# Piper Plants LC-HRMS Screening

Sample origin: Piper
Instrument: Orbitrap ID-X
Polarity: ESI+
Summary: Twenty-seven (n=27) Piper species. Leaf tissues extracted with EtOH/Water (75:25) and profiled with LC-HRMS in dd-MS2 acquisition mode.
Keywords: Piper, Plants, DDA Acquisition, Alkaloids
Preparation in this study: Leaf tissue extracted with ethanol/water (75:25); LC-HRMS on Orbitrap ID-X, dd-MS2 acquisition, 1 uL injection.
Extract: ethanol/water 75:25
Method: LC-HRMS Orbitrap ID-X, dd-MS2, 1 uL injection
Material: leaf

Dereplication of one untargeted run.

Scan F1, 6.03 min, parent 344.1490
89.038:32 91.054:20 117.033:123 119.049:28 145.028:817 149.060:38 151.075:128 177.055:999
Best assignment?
n-feruloyl-3-methoxytyramine, C19H21NO5, [M+H]+, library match (level 2). SMILES COc1cc(C=CC(O)=NCCc2ccc(O)c(OC)c2)ccc1O. (Phenylpropanoids and polyketides / Cinnamic acids and derivatives).
Assigned peaks: 117.033 C8H5O+; 119.049 C8H7O+; 145.028 C9H5O2+; 149.060 C9H9O2+; 151.075 C9H11O2+; 177.055 C10H9O3+

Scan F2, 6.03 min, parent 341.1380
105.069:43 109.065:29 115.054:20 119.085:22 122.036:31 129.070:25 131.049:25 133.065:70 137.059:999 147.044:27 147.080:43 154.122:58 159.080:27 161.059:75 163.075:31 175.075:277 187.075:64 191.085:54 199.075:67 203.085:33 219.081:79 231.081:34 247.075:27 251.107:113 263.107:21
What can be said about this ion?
Composition C20H21O5+; not identified further. (p = 1.00).
Assigned peaks: 105.069 C8H9+; 133.065 C9H9O+; 137.059 C8H9O2+; 147.080 C10H11O+; 161.059 C10H9O2+; 175.075 C11H11O2+; 187.075 C12H11O2+; 191.085 C15H11+; 199.075 C13H11O2+; 219.081 C16H11O+; 251.107 C17H15O2+

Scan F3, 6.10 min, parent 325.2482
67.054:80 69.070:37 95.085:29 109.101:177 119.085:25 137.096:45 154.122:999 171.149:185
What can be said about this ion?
C18H33N2O3+; most likely C18H32N2O3 as [M+H]+. No structure assigned. (p = 0.86).
Assigned peaks: 67.054 C5H7+; 109.101 C8H13+; 137.096 C9H13O+; 154.122 C9H16NO+; 171.149 C9H19N2O+

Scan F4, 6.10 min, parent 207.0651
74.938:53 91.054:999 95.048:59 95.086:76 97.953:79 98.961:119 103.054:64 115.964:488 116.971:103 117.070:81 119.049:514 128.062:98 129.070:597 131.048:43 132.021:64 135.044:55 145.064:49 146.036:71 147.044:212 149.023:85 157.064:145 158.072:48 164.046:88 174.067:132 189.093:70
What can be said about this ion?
Composition C11H11O4+; not identified further. (p = 1.00).
Structure candidates, most likely first: Sinapic acid, COc1cc(C=CC(=O)O)cc(OC)c1O as [M+H-H2O]+ 0.08; 3-(4-hydroxy-3,5-dimethoxyphenyl)prop-2-ynal, COc1cc(C#CC=O)cc(OC)c1O as [M+H]+ 0.06; 2-hydroxy-3-methoxy-5-(3-oxoprop-1-enyl)benzaldehyde, COc1cc(C=CC=O)cc(C=O)c1O as [M+H]+ 0.03; something else 0.83
Assigned peaks: 91.054 C7H7+; 95.048 C6H7O+; 103.054 C8H7+; 117.070 C9H9+; 119.049 C8H7O+; 129.070 C10H9+; 131.048 C9H7O+; 135.044 C8H7O2+; 145.064 C10H9O+; 147.044 C9H7O2+; 149.023 C8H5O3+

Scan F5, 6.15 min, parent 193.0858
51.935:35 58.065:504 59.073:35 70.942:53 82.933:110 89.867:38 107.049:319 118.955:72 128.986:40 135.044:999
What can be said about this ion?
Composition C11H13O3+; not identified further. (p = 1.00).
Structure candidates for C11H12O3 [M+H]+, most likely first: Piperonyl acetone, CC(=O)CCc1ccc2c(c1)OCO2 0.19; something else 0.81
Assigned peaks: 107.049 C7H7O+; 135.044 C8H7O2+

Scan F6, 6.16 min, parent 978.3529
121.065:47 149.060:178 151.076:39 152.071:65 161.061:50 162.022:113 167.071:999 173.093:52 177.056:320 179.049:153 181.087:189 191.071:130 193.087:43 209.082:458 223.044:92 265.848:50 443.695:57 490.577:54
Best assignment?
Unknown.

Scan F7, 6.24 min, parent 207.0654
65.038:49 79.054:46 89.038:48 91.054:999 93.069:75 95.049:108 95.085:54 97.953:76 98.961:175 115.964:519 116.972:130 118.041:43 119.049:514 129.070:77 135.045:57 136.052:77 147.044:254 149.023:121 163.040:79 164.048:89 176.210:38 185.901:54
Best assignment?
Composition C11H11O4+; not identified further. (p = 1.00).
Structure candidates, most likely first: Sinapic acid, COc1cc(C=CC(=O)O)cc(OC)c1O as [M+H-H2O]+ 0.30; 3-(4-hydroxy-3,5-dimethoxyphenyl)prop-2-ynal, COc1cc(C#CC=O)cc(OC)c1O as [M+H]+ 0.06; something else 0.64
Assigned peaks: 65.038 C5H5+; 79.054 C6H7+; 89.038 C7H5+; 91.054 C7H7+; 93.069 C7H9+; 95.049 C6H7O+; 119.049 C8H7O+; 129.070 C10H9+; 135.045 C8H7O2+; 147.044 C9H7O2+; 149.023 C8H5O3+; 163.040 C9H7O3+

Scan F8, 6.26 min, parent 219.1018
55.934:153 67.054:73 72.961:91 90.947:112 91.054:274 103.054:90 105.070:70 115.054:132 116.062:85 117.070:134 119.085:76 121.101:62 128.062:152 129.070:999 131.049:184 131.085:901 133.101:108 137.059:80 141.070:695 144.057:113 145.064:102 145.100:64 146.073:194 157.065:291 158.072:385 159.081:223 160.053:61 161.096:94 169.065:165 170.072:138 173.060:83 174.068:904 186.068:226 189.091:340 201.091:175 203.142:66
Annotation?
Composition C13H15O3+; not identified further. (p = 1.00).
Assigned peaks: 67.054 C5H7+; 91.054 C7H7+; 103.054 C8H7+; 105.070 C8H9+; 115.054 C9H7+; 117.070 C9H9+; 119.085 C9H11+; 121.101 C9H13+; 128.062 C10H8+•; 129.070 C10H9+; 131.049 C9H7O+; 131.085 C10H11+; 133.101 C10H13+; 137.059 C8H9O2+; 141.070 C11H9+; 144.057 C10H8O+•; 145.064 C10H9O+; 145.100 C11H13+; 146.073 C10H10O+•; 157.065 C11H9O+; 158.072 C11H10O+•; 159.081 C11H11O+; 161.096 C11H13O+; 169.065 C12H9O+; 170.072 C12H10O+•; 173.060 C11H9O2+; 174.068 C11H10O2+•; 186.068 C12H10O2+•; 189.091 C12H13O2+; 201.091 C13H13O2+

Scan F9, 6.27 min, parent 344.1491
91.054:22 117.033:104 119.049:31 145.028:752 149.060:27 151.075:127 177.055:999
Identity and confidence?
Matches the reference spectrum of n-feruloyl-3-methoxytyramine. Formula C19H21NO5, ion [M+H]+, structure COc1cc(C=CC(O)=NCCc2ccc(O)c(OC)c2)ccc1O.
Assigned peaks: 117.033 C8H5O+; 119.049 C8H7O+; 145.028 C9H5O2+; 149.060 C9H9O2+; 151.075 C9H11O2+; 177.055 C10H9O3+

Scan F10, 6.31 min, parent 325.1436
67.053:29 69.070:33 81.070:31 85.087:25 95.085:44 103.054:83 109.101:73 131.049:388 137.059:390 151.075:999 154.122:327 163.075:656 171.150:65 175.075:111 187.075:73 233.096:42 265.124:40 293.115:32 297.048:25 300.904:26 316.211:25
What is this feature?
Composition C20H21O4+; not identified further. (p = 1.00).
Assigned peaks: 95.085 C7H11+; 103.054 C8H7+; 109.101 C8H13+; 131.049 C9H7O+; 137.059 C8H9O2+; 151.075 C9H11O2+; 163.075 C10H11O2+; 175.075 C11H11O2+; 187.075 C12H11O2+; 233.096 C17H13O+

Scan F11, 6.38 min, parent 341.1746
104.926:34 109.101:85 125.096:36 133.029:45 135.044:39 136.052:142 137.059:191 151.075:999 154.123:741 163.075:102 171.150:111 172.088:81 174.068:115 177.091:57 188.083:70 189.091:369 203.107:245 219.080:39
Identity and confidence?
Composition C21H25O4+; not identified further. (p = 0.99).
Assigned peaks: 109.101 C8H13+; 133.029 C8H5O2+; 136.052 C8H8O2+•; 137.059 C8H9O2+; 151.075 C9H11O2+; 163.075 C10H11O2+; 174.068 C11H10O2+•; 177.091 C11H13O2+; 189.091 C12H13O2+; 203.107 C13H15O2+

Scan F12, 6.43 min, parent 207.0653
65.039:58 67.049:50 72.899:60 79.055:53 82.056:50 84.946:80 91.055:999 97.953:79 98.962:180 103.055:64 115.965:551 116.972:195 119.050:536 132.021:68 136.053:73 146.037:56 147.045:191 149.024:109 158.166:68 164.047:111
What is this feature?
Composition C11H11O4+; not identified further. (p = 1.00).
Structure candidates, most likely first: Sinapic acid, COc1cc(C=CC(=O)O)cc(OC)c1O as [M+H-H2O]+ 0.30; 3-(4-hydroxy-3,5-dimethoxyphenyl)prop-2-ynal, COc1cc(C#CC=O)cc(OC)c1O as [M+H]+ 0.06; something else 0.64
Assigned peaks: 65.039 C5H5+; 79.055 C6H7+; 91.055 C7H7+; 103.055 C8H7+; 119.050 C8H7O+; 147.045 C9H7O2+; 164.047 C9H8O3+•

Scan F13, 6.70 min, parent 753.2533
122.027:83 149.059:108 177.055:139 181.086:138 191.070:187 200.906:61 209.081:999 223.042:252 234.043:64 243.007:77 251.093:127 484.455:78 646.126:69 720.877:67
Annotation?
No confident match or formula.

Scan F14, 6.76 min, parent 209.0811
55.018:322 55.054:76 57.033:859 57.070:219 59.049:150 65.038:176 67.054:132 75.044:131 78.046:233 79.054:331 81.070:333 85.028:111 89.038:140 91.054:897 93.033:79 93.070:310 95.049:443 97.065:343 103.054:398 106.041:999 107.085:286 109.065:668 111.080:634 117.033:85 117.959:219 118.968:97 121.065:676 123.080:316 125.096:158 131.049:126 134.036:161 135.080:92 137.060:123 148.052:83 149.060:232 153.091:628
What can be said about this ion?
Composition C11H13O4+; not identified further. (p = 1.00).
Assigned peaks: 55.018 C3H3O+; 55.054 C4H7+; 57.033 C3H5O+; 57.070 C4H9+; 59.049 C3H7O+; 65.038 C5H5+; 67.054 C5H7+; 75.044 C3H7O2+; 78.046 C6H6+•; 79.054 C6H7+; 81.070 C6H9+; 85.028 C4H5O2+; 89.038 C7H5+; 91.054 C7H7+; 93.033 C6H5O+; 93.070 C7H9+; 95.049 C6H7O+; 97.065 C6H9O+; 103.054 C8H7+; 106.041 C7H6O+•; 107.085 C8H11+; 109.065 C7H9O+; 111.080 C7H11O+; 117.033 C8H5O+; 121.065 C8H9O+; 123.080 C8H11O+; 125.096 C8H13O+; 131.049 C9H7O+; 134.036 C8H6O2+•; 135.080 C9H11O+; 137.060 C8H9O2+; 149.060 C9H9O2+; 153.091 C9H13O2+

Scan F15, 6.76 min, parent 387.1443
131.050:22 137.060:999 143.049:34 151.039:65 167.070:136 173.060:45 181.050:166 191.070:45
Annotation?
Composition C21H23O7+; not identified further. (p = 1.00).
Assigned peaks: 137.060 C8H9O2+; 151.039 C8H7O3+; 167.070 C9H11O3+; 173.060 C11H9O2+; 181.050 C9H9O4+; 191.070 C11H11O3+

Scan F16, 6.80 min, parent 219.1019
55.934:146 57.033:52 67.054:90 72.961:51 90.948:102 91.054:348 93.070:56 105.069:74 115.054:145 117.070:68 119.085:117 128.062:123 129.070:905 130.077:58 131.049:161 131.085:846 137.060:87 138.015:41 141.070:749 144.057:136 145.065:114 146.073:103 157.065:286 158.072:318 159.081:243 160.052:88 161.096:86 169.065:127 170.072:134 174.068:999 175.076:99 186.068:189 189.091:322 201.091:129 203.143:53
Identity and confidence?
Composition C13H15O3+; not identified further. (p = 1.00).
Assigned peaks: 57.033 C3H5O+; 67.054 C5H7+; 91.054 C7H7+; 93.070 C7H9+; 105.069 C8H9+; 115.054 C9H7+; 117.070 C9H9+; 119.085 C9H11+; 128.062 C10H8+•; 129.070 C10H9+; 131.049 C9H7O+; 131.085 C10H11+; 137.060 C8H9O2+; 141.070 C11H9+; 144.057 C10H8O+•; 145.065 C10H9O+; 146.073 C10H10O+•; 157.065 C11H9O+; 158.072 C11H10O+•; 159.081 C11H11O+; 161.096 C11H13O+; 169.065 C12H9O+; 170.072 C12H10O+•; 174.068 C11H10O2+•; 175.076 C11H11O2+; 186.068 C12H10O2+•; 189.091 C12H13O2+; 201.091 C13H13O2+

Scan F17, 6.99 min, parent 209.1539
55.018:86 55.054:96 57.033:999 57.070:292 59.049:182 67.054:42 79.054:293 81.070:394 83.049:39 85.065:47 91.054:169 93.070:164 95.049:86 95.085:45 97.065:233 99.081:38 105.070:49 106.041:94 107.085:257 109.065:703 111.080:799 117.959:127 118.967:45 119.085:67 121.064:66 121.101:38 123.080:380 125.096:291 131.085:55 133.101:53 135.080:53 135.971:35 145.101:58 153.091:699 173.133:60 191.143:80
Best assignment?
Composition C13H21O2+; not identified further. (p = 0.99).
Assigned peaks: 55.018 C3H3O+; 55.054 C4H7+; 57.033 C3H5O+; 57.070 C4H9+; 59.049 C3H7O+; 67.054 C5H7+; 79.054 C6H7+; 81.070 C6H9+; 85.065 C5H9O+; 91.054 C7H7+; 93.070 C7H9+; 95.049 C6H7O+; 95.085 C7H11+; 97.065 C6H9O+; 105.070 C8H9+; 107.085 C8H11+; 109.065 C7H9O+; 111.080 C7H11O+; 119.085 C9H11+; 121.064 C8H9O+; 123.080 C8H11O+; 125.096 C8H13O+; 131.085 C10H11+; 133.101 C10H13+; 135.080 C9H11O+; 145.101 C11H13+; 153.091 C9H13O2+; 173.133 C13H17+; 191.143 C13H19O+

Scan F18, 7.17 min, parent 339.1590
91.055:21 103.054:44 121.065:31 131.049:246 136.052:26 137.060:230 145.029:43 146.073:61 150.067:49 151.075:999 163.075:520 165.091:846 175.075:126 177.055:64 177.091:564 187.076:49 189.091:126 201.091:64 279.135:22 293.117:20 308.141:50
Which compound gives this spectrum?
Composition C21H23O4+; not identified further. (p = 0.99).
Assigned peaks: 103.054 C8H7+; 131.049 C9H7O+; 137.060 C8H9O2+; 145.029 C9H5O2+; 151.075 C9H11O2+; 163.075 C10H11O2+; 165.091 C10H13O2+; 175.075 C11H11O2+; 177.055 C10H9O3+; 177.091 C11H13O2+; 187.076 C12H11O2+; 189.091 C12H13O2+; 201.091 C13H13O2+
